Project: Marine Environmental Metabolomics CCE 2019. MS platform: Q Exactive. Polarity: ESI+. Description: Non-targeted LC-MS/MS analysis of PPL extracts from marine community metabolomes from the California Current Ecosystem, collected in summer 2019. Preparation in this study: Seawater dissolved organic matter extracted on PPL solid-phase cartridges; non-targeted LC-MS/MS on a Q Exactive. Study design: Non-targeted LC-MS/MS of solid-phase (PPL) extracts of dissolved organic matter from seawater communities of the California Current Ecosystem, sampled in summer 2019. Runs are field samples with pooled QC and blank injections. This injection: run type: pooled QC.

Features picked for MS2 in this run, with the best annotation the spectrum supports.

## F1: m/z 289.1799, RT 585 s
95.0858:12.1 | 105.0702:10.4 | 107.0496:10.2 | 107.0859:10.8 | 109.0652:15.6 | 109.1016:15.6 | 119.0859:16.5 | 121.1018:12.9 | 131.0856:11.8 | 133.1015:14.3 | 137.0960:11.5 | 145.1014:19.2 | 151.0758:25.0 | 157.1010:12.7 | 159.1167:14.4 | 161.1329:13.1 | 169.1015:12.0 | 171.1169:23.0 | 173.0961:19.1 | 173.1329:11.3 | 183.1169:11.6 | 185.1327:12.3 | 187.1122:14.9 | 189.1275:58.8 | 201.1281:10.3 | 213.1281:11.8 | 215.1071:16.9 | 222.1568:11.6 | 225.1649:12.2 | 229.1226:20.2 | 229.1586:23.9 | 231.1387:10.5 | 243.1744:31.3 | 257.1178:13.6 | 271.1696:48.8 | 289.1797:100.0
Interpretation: Ion formula C18H25O3+; adduct and structure open.
Peaks: m/z 289.1797 C18H25O3+ (precursor); m/z 271.1696 C18H23O2+ (loss of H2O); m/z 243.1744 C17H23O+ (loss of CH2O2); m/z 231.1387 C15H19O2+ (loss of C3H6O); m/z 229.1586 C16H21O+ (loss of C2H4O2); m/z 229.1226 C15H17O2+ (loss of C3H8O); m/z 225.1649 C17H21+ (loss of CH2O2 + H2O); m/z 215.1071 C14H15O2+ (loss of C4H10O); m/z 213.1281 C15H17O+ (loss of C3H8O2); m/z 201.1281 C14H17O+ (loss of C4H8O2); m/z 189.1275 C13H17O+; m/z 187.1122 C13H15O+; m/z 185.1327 C14H17+; m/z 183.1169 C14H15+; m/z 173.1329 C13H17+; m/z 173.0961 C12H13O+; m/z 171.1169 C13H15+; m/z 169.1015 C13H13+; m/z 161.1329 C12H17+; m/z 159.1167 C12H15+; m/z 157.1010 C12H13+; m/z 151.0758 C9H11O2+; m/z 145.1014 C11H13+; m/z 137.0960 C9H13O+; m/z 133.1015 C10H13+; m/z 131.0856 C10H11+; m/z 121.1018 C9H13+; m/z 119.0859 C9H11+; m/z 109.1016 C8H13+; m/z 109.0652 C7H9O+; m/z 107.0859 C8H11+; m/z 107.0496 C7H7O+; m/z 105.0702 C8H9+; m/z 95.0858 C7H11+
Candidates, with the chance of each: 0.09 CC(=O)C=CC=C(C)C=CC1=C(C)C(=O)C(O)CC1(C)C as [M+H]+; 0.08 CC(C=CC1(O)C(C)=C(C(C)C)C(=O)CC1(C)C)=CC(=O)O as [M+H-H2O]+; 0.05 CC(C=CC=C(C)C1=C(C)C(=O)CCC1(C)C)=CC(=O)O as [M+H]+ (in silico); 0.78 none of these

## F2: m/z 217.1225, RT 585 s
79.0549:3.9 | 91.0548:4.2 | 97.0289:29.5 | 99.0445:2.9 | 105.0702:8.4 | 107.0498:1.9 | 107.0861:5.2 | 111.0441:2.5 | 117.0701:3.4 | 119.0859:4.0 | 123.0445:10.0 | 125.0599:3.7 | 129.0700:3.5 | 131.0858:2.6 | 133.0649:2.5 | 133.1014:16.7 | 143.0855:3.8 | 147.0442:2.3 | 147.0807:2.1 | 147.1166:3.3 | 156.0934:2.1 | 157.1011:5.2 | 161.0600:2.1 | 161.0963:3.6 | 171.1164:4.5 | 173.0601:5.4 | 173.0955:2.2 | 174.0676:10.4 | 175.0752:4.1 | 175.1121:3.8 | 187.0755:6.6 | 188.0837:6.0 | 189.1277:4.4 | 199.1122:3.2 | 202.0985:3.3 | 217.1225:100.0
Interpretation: Ion formula C14H17O2+; adduct and structure open.
Peaks: m/z 217.1225 C14H17O2+ (precursor); m/z 199.1122 C14H15O+ (loss of H2O); m/z 189.1277 C13H17O+ (loss of CO); m/z 188.0837 C12H12O2+•; m/z 187.0755 C12H11O2+ (loss of C2H6); m/z 175.1121 C12H15O+ (loss of C2H2O); m/z 175.0752 C11H11O2+ (loss of C3H6); m/z 174.0676 C11H10O2+•; m/z 173.0601 C11H9O2+ (loss of C3H8); m/z 161.0963 C11H13O+ (loss of C3H4O); m/z 161.0600 C10H9O2+ (loss of C4H8); m/z 157.1011 C12H13+ (loss of C2H4O2); m/z 147.1166 C11H15+ (loss of C3H2O2); m/z 147.0807 C10H11O+ (loss of C4H6O); m/z 147.0442 C9H7O2+ (loss of C5H10); m/z 143.0855 C11H11+ (loss of C3H6O2); m/z 133.1014 C10H13+ (loss of C4H4O2); m/z 133.0649 C9H9O+ (loss of C5H8O); m/z 131.0858 C10H11+ (loss of C4H6O2); m/z 129.0700 C10H9+ (loss of C4H8O2); m/z 125.0599 C7H9O2+ (loss of C7H8); m/z 123.0445 C7H7O2+ (loss of C7H10); m/z 119.0859 C9H11+ (loss of C5H6O2); m/z 117.0701 C9H9+; m/z 111.0441 C6H7O2+; m/z 107.0861 C8H11+; m/z 107.0498 C7H7O+; m/z 105.0702 C8H9+; m/z 99.0445 C5H7O2+; m/z 97.0289 C5H5O2+; m/z 91.0548 C7H7+; m/z 79.0549 C6H7+

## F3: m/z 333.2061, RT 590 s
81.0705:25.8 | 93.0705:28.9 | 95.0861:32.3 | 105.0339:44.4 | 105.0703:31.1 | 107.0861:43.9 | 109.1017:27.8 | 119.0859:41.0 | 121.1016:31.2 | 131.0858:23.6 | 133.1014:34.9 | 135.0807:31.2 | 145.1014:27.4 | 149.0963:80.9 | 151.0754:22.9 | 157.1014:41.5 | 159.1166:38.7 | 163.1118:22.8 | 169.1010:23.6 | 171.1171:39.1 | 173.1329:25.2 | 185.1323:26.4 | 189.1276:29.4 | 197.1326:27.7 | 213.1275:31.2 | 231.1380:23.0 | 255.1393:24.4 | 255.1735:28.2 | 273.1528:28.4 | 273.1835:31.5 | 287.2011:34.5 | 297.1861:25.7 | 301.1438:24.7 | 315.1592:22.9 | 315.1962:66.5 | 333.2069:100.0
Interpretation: Ion formula C20H29O4+; adduct and structure open.
Peaks: m/z 333.2069 C20H29O4+ (precursor); m/z 315.1962 C20H27O3+ (loss of H2O); m/z 297.1861 C20H25O2+ (loss of 2 H2O); m/z 287.2011 C19H27O2+ (loss of CH2O2); m/z 255.1393 C17H19O2+ (loss of C3H10O2); m/z 231.1380 C15H19O2+; m/z 213.1275 C15H17O+; m/z 197.1326 C15H17+; m/z 189.1276 C13H17O+; m/z 185.1323 C14H17+; m/z 173.1329 C13H17+; m/z 171.1171 C13H15+; m/z 169.1010 C13H13+; m/z 163.1118 C11H15O+; m/z 159.1166 C12H15+; m/z 157.1014 C12H13+; m/z 151.0754 C9H11O2+; m/z 149.0963 C10H13O+; m/z 145.1014 C11H13+; m/z 135.0807 C9H11O+; m/z 133.1014 C10H13+; m/z 131.0858 C10H11+; m/z 121.1016 C9H13+; m/z 119.0859 C9H11+; m/z 109.1017 C8H13+; m/z 107.0861 C8H11+; m/z 105.0703 C8H9+; m/z 105.0339 C7H5O+; m/z 95.0861 C7H11+; m/z 93.0705 C7H9+; m/z 81.0705 C6H9+

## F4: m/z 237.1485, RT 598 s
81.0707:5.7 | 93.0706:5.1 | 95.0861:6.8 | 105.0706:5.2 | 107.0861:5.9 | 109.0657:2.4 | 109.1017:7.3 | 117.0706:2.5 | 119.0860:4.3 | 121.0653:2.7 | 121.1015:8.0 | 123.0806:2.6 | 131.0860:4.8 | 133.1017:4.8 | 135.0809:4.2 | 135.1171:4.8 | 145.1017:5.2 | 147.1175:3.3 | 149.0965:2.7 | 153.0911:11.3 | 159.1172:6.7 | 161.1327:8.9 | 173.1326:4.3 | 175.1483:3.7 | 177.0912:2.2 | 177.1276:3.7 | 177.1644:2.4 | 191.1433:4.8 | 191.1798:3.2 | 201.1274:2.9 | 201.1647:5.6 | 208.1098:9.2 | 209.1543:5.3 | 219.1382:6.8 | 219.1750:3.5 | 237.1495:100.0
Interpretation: Ion formula C14H21O3+; adduct and structure open.
Peaks: m/z 237.1495 C14H21O3+ (precursor); m/z 219.1382 C14H19O2+ (loss of H2O); m/z 209.1543 C13H21O2+ (loss of CO); m/z 208.1098 C12H16O3+•; m/z 201.1274 C14H17O+ (loss of 2 H2O); m/z 191.1433 C13H19O+ (loss of CH2O2); m/z 177.1276 C12H17O+ (loss of C2H4O2); m/z 177.0912 C11H13O2+ (loss of C3H8O); m/z 175.1483 C13H19+ (loss of CH2O3); m/z 173.1326 C13H17+ (loss of CH2O2 + H2O); m/z 161.1327 C12H17+ (loss of C2H4O3); m/z 159.1172 C12H15+ (loss of C2H6O3); m/z 153.0911 C9H13O2+ (loss of C5H8O); m/z 149.0965 C10H13O+ (loss of C4H8O2); m/z 147.1175 C11H15+ (loss of C3H6O3); m/z 145.1017 C11H13+ (loss of C3H8O3); m/z 135.1171 C10H15+; m/z 135.0809 C9H11O+; m/z 133.1017 C10H13+; m/z 131.0860 C10H11+; m/z 123.0806 C8H11O+; m/z 121.1015 C9H13+; m/z 121.0653 C8H9O+; m/z 119.0860 C9H11+; m/z 117.0706 C9H9+; m/z 109.1017 C8H13+; m/z 109.0657 C7H9O+; m/z 107.0861 C8H11+; m/z 105.0706 C8H9+; m/z 95.0861 C7H11+; m/z 93.0706 C7H9+; m/z 81.0707 C6H9+

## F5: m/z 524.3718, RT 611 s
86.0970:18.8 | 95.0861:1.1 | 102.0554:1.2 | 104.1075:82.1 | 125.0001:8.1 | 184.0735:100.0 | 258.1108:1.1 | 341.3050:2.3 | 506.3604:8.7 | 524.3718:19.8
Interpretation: LPC 18:0, C26H54NO7P, [M+H]+; lysophosphatidylcholine by its class-specific fragments.
Peaks: m/z 524.3718 C26H55NO7P+ (precursor); m/z 184.0735 C5H15NO4P+; m/z 125.0001 C2H6O4P+; m/z 104.1075 C5H14NO+; m/z 86.0970 C5H12N+

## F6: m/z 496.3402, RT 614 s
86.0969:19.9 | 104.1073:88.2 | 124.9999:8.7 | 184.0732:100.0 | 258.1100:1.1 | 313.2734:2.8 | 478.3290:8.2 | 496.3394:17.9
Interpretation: LPC 16:0, C24H50NO7P, [M+H]+; lysophosphatidylcholine by its class-specific fragments. The spectrum gives chain length, not branching or attachment site.
Peaks: m/z 496.3394 C24H51NO7P+ (precursor); m/z 184.0732 C5H15NO4P+; m/z 124.9999 C2H6O4P+; m/z 104.1073 C5H14NO+; m/z 86.0969 C5H12N+

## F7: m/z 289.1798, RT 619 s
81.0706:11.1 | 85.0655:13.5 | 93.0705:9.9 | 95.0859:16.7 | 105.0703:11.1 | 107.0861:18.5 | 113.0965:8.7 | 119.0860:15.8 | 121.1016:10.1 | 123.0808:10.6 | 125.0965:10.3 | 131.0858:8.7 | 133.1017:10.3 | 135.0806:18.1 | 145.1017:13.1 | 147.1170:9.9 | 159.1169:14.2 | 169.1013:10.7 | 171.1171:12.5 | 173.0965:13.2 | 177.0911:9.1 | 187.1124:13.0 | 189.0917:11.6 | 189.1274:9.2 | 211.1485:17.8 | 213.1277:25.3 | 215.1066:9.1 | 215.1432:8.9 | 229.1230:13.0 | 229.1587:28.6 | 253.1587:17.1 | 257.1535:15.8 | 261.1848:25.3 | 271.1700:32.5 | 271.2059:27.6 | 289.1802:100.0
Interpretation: Ion formula C18H25O3+; adduct and structure open.
Peaks: m/z 289.1802 C18H25O3+ (precursor); m/z 271.1700 C18H23O2+ (loss of H2O); m/z 253.1587 C18H21O+ (loss of 2 H2O); m/z 229.1587 C16H21O+ (loss of C2H4O2); m/z 229.1230 C15H17O2+ (loss of C3H8O); m/z 215.1432 C15H19O+ (loss of C3H6O2); m/z 215.1066 C14H15O2+ (loss of C4H10O); m/z 213.1277 C15H17O+ (loss of C3H8O2); m/z 211.1485 C16H19+ (loss of C2H6O3); m/z 189.1274 C13H17O+; m/z 189.0917 C12H13O2+; m/z 187.1124 C13H15O+; m/z 177.0911 C11H13O2+; m/z 173.0965 C12H13O+; m/z 171.1171 C13H15+; m/z 169.1013 C13H13+; m/z 159.1169 C12H15+; m/z 147.1170 C11H15+; m/z 145.1017 C11H13+; m/z 135.0806 C9H11O+; m/z 133.1017 C10H13+; m/z 131.0858 C10H11+; m/z 125.0965 C8H13O+; m/z 123.0808 C8H11O+; m/z 121.1016 C9H13+; m/z 119.0860 C9H11+; m/z 113.0965 C7H13O+; m/z 107.0861 C8H11+; m/z 105.0703 C8H9+; m/z 95.0859 C7H11+; m/z 93.0705 C7H9+; m/z 85.0655 C5H9O+; m/z 81.0706 C6H9+

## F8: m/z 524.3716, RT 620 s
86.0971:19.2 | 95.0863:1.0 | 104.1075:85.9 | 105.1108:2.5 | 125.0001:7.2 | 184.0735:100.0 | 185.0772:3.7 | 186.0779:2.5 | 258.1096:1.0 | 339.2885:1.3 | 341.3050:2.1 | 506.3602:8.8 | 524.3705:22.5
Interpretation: [M+H]+ of LPC 18:0, C26H54NO7P (rule-based lipid annotation).
Peaks: m/z 524.3705 C26H55NO7P+ (precursor); m/z 184.0735 C5H15NO4P+; m/z 125.0001 C2H6O4P+; m/z 104.1075 C5H14NO+; m/z 86.0971 C5H12N+
